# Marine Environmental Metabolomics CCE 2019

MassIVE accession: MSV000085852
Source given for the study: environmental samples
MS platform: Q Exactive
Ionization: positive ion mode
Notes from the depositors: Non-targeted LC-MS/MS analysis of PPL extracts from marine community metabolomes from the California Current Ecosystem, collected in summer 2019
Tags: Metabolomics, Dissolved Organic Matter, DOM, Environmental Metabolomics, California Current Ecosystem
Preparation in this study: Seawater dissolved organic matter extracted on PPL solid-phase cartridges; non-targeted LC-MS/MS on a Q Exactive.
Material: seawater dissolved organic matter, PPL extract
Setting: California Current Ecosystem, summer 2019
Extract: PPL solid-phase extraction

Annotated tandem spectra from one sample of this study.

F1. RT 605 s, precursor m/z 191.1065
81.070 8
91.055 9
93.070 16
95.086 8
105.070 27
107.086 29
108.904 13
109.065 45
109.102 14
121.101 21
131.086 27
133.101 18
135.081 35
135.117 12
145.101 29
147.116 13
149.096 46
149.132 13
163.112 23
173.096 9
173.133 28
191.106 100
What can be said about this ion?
Main product ions: 149.096 C10H13O+, 135.081 C9H11O+, 109.065 C7H9O+. Composition C12H15O2+; not identified further. Estimated probability 1.00.

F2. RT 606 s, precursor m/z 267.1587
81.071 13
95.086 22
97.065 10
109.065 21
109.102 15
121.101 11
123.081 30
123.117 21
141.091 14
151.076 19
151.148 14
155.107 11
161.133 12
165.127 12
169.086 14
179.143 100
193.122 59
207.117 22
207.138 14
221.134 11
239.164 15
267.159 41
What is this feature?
Main product ions: 193.122 C12H17O2+, 179.143 C12H19O+, 123.117 C9H15+, 123.081 C8H11O+, 109.065 C7H9O+, 95.086 C7H11+. Composition C15H23O4+; not identified further. Estimated probability 1.00.

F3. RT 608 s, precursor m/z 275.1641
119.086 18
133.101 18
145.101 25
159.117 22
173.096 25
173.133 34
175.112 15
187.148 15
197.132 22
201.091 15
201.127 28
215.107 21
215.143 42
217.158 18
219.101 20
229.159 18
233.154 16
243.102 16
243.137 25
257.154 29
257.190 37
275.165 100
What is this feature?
Fragments: 257.154 C17H21O2+, 215.143 C15H19O+, 201.127 C14H17O+, 173.133 C13H17+. Composition C17H23O3+; not identified further. Estimated probability 1.00.

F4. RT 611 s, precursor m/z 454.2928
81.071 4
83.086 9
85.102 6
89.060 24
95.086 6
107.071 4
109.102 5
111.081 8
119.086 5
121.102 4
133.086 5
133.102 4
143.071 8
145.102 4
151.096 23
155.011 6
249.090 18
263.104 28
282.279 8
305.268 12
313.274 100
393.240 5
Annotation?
Main product ions: 249.090 C10H18O5P+, 151.096 C6H15O4+, 89.060 C4H9O2+, 83.086 C6H11+. Lipid: LPE 16:0 (C21H44NO7P, [M+H]+).

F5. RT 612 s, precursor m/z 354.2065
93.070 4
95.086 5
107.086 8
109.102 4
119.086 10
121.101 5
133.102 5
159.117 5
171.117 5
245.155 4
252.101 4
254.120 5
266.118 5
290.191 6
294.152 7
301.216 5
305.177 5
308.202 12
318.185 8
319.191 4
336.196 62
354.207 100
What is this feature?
Main product ions: 336.196 C22H26NO2+, 308.202 C21H26NO+. Composition C22H28NO3+; not identified further. Estimated probability 1.00.

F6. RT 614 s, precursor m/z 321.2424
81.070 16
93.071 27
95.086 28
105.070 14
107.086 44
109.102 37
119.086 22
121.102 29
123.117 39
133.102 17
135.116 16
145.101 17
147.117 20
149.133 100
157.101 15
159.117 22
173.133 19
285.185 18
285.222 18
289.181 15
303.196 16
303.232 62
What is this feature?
C20H33O3+; most likely C20H32O3 as [M+H]+. No structure assigned. Likely class: Prenol lipids. Estimated probability 0.82.

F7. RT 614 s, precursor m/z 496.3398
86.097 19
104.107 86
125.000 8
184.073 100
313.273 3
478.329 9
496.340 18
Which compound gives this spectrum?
Assigned ions: 184.073 C5H15NO4P+, 104.107 C5H14NO+. Lipid: LPC 16:0 (C24H50NO7P, [M+H]+). The spectrum gives chain length, not branching or attachment site.

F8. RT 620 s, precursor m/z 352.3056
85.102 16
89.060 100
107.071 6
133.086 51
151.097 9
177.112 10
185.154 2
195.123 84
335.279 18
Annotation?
Main product ions: 195.123 C8H19O5+, 151.097 C6H15O4+, 107.071 C4H11O3+, 85.102 C6H13+. C18H42NO5+; most likely C18H38O5 as [M+NH4]+. No structure assigned. Likely class: Organooxygen compounds. Estimated probability 0.99.
Structure candidates for C18H38O5 [M+NH4]+, most likely first: 2-[2-[2-(2-decoxyethoxy)ethoxy]ethoxy]ethanol, CCCCCCCCCCOCCOCCOCCOCCO 37%; 2-[2-[2-[2-(8-methylnonoxy)ethoxy]ethoxy]ethoxy]ethanol, CC(C)CCCCCCCOCCOCCOCCOCCO 5%; none of these 58%

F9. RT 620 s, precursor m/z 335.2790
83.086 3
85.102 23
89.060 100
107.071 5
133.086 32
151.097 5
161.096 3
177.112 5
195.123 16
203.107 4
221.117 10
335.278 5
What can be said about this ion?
Assigned ions: 195.123 C8H19O5+, 85.102 C6H13+. C18H39O5+; most likely C18H38O5 as [M+H]+. No structure assigned. Likely class: Organooxygen compounds. Estimated probability 0.98.
Structure candidates for C18H38O5 [M+H]+, most likely first: 2-[2-[2-(2-decoxyethoxy)ethoxy]ethoxy]ethanol, CCCCCCCCCCOCCOCCOCCOCCO 30%; 2-[2-[2-[2-(3-methylnonoxy)ethoxy]ethoxy]ethoxy]ethanol, CCCCCCC(C)CCOCCOCCOCCOCCO 7%; 2-[2-[2-[2-(8-methylnonoxy)ethoxy]ethoxy]ethoxy]ethanol, CC(C)CCCCCCCOCCOCCOCCOCCO 6%; 2-[2-[2-[2-(7-methylnonoxy)ethoxy]ethoxy]ethoxy]ethanol, CCC(C)CCCCCCOCCOCCOCCOCCO 3%; none of these 54%

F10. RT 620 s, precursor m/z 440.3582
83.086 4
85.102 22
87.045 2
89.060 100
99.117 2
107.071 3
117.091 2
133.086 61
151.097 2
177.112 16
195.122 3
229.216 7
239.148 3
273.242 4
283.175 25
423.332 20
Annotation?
Peaks explained: 133.086 C6H13O3+, 89.060 C4H9O2+. C22H50NO7+; most likely C22H46O7 as [M+NH4]+. No structure assigned. Likely class: Organooxygen compounds. Estimated probability 0.99.
Structure candidates for C22H46O7 [M+NH4]+, most likely first: CCCCCCCCCCOCCOCCOCCOCCOCCOCCO 45%; CC(C)CCCCCCCOCCOCCOCCOCCOCCOCCO 6%; none of these 49%

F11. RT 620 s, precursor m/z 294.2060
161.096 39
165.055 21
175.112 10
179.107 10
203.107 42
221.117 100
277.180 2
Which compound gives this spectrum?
Assigned ions: 221.117 C13H17O3+, 165.055 C9H9O3+, 161.096 C11H13O+. Composition C17H28NO3+; not identified further. Likely class: Benzene and substituted derivatives. Estimated probability 1.00.

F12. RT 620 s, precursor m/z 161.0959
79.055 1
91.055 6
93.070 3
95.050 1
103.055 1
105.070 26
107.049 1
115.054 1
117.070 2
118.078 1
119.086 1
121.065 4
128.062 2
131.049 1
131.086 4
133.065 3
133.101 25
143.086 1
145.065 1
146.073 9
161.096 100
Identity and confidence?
Main product ions: 133.101 C10H13+, 131.086 C10H11+, 105.070 C8H9+, 91.055 C7H7+. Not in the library, but it fragments like 4-Phenyl-3-buten-2-one (CC(=O)C=Cc1ccccc1) offset by +14.0157 = +CH2. 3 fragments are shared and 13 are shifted. Likely C11H12O, observed as [M+H]+. Most simply one more CH2 (methylated form or homolog), position undetermined. Treat the relationship as a lead only. Co-elutes with F11, which gives this ion as a fragment: possibly formed in the source.

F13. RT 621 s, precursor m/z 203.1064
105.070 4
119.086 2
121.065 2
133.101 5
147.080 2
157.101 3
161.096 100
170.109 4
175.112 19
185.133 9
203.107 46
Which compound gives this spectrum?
Peaks explained: 175.112 C12H15O+, 161.096 C11H13O+, 133.101 C10H13+, 105.070 C8H9+. Composition C13H15O2+; not identified further. Estimated probability 1.00.

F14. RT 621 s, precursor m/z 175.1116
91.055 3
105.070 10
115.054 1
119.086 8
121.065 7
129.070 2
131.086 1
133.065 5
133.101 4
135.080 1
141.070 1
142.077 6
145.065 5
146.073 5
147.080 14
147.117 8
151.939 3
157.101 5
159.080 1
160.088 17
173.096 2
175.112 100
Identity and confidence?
Assigned ions: 147.080 C10H11O+, 105.070 C8H9+. Composition C12H15O+; not identified further. Estimated probability 1.00.

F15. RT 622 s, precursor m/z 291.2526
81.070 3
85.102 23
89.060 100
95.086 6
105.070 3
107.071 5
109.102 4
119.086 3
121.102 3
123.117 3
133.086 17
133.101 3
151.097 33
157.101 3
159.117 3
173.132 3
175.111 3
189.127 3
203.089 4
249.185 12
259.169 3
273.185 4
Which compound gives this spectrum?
C16H35O4+; most likely C16H34O4 as [M+H]+. No structure assigned. Likely class: Organooxygen compounds. Estimated probability 0.95.
Structure candidates for C16H34O4 [M+H]+, most likely first: 2-[2-(2-decoxyethoxy)ethoxy]ethanol, CCCCCCCCCCOCCOCCOCCO 30%; 2-[2-[2-(8-methylnonoxy)ethoxy]ethoxy]ethanol, CC(C)CCCCCCCOCCOCCOCCO 16%; 2-[2-[2-(7-methylnonoxy)ethoxy]ethoxy]ethanol, CCC(C)CCCCCCOCCOCCOCCO 6%; 2-[2-[2-(3-methylnonoxy)ethoxy]ethoxy]ethanol, CCCCCCC(C)CCOCCOCCOCCO 6%; none of these 42%

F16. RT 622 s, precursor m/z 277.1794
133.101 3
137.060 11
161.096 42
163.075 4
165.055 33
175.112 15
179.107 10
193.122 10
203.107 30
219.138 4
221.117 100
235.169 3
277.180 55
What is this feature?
Fragment formulas: 221.117 C13H17O3+, 161.096 C11H13O+. Composition C17H25O3+; not identified further. Estimated probability 1.00.
Structure candidates for C17H24O3 [M+H]+, most likely first: CC(C)(C)C1=CC(=CC(=O)CO)C=C(C(C)(C)C)C1=O 10%; none of these 90%

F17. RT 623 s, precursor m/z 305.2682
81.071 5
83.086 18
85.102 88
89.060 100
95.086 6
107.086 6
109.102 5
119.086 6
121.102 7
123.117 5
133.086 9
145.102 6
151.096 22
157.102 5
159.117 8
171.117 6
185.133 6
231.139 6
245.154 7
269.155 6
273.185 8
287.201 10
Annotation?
Assigned ions: 151.096 C6H15O4+, 85.102 C6H13+, 83.086 C6H11+. C17H37O4+; most likely C17H36O4 as [M+H]+. No structure assigned. Likely class: Organooxygen compounds. Estimated probability 0.98.

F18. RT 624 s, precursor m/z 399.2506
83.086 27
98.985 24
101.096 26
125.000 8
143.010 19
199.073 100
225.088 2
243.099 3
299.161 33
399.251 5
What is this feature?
Fragment formulas: 199.073 C6H16O5P+, 101.096 C6H13O+, 98.985 H4O4P+, 83.086 C6H11+. C18H39O7P, seen as [M+H]+; assigned to Tri(butoxyethyl)phosphate, CCCCOCCOP(=O)(OCCOCCCC)OCCOCCCC. Likely class: Organic phosphoric acids and derivatives. Estimated probability 0.90.
Structure candidates for C18H39O7P [M+H]+, most likely first: Tri(butoxyethyl)phosphate, CCCCOCCOP(=O)(OCCOCCCC)OCCOCCCC 90%; none of these 10%

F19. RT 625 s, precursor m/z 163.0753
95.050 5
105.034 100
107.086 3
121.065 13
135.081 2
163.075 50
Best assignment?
Assigned ions: 121.065 C8H9O+, 105.034 C7H5O+. Composition C10H11O2+; not identified further. Estimated probability 1.00.

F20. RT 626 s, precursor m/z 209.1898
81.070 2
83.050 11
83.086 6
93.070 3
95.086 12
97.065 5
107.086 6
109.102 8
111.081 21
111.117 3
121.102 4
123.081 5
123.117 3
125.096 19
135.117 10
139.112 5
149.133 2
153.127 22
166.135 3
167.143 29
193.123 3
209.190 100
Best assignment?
Peaks explained: 167.143 C11H19O+, 153.127 C10H17O+, 125.096 C8H13O+, 111.081 C7H11O+, 95.086 C7H11+, 83.050 C5H7O+. Composition C14H25O+; not identified further. Likely class: Organooxygen compounds. Estimated probability 1.00.
Structure candidates for C14H26O2 [M+H-H2O]+, most likely first: 2,4,7,9-Tetramethyl-5-decyne-4,7-diol, CC(C)CC(C)(O)C#CC(C)(O)CC(C)C 20%; none of these 80%

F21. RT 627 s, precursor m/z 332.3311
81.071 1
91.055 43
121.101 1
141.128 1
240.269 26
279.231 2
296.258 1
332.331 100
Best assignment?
Peaks explained: 240.269 C16H34N+, 91.055 C7H7+. Benzyl-dimethyl-tetradecylammonium, CCCCCCCCCCCCCC[N+](C)(C)Cc1ccccc1 or a close isomer (C23H42N, [M]+). Likely class: Benzene and substituted derivatives. Estimated probability 0.97.
Structure candidates for C23H42N [M]+, most likely first: Benzyl-dimethyl-tetradecylammonium, CCCCCCCCCCCCCC[N+](C)(C)Cc1ccccc1 97%; none of these 3%

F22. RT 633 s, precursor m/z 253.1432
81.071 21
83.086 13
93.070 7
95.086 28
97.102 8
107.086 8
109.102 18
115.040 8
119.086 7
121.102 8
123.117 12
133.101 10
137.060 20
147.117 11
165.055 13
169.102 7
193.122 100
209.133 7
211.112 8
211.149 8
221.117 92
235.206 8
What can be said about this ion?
Main product ions: 221.117 C13H17O3+, 193.122 C12H17O2+, 137.060 C8H9O2+, 109.102 C8H13+, 95.086 C7H11+, 81.071 C6H9+. C14H21O4+; most likely C14H20O4 as [M+H]+. No structure assigned. Estimated probability 0.91.
Structure candidates for C14H20O4 [M+H]+, most likely first: COC(=O)CCC(=O)C1=C(C)C(=O)CCC1(C)C (in silico) 9%; COC(=O)C1(C)CC2C(=O)CC1(C)C(=O)C2(C)C 7%; none of these 84%

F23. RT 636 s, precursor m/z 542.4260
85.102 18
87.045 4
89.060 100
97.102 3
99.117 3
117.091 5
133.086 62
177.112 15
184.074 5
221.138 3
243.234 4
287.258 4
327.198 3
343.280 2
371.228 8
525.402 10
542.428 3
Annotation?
Fragment formulas: 133.086 C6H13O3+, 89.060 C4H9O2+. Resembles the [M+NH4]+ spectrum of Polidocanol (CCCCCCCCCCCCOCCOCCOCCOCCOCCOCCOCCOCCOCCO, m/z 600.4681); the precursor differs by -C3H6O. 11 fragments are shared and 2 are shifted. That gives C27H56O9 ([M+NH4]+). Treat the relationship as a lead only.

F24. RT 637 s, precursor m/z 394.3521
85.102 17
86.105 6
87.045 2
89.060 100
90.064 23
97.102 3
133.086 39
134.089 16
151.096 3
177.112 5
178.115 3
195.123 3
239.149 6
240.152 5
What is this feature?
C21H48NO5+; most likely C21H44O5 as [M+NH4]+. No structure assigned. Likely class: Organooxygen compounds. Estimated probability 0.96.
Structure candidates for C21H44O5 [M+NH4]+, most likely first: 2-[2-[2-(2-tridecoxyethoxy)ethoxy]ethoxy]ethanol, CCCCCCCCCCCCCOCCOCCOCCOCCO 49%; none of these 51%

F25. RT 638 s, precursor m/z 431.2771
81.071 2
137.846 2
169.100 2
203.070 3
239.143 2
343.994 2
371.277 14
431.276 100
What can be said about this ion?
No confident match or formula.
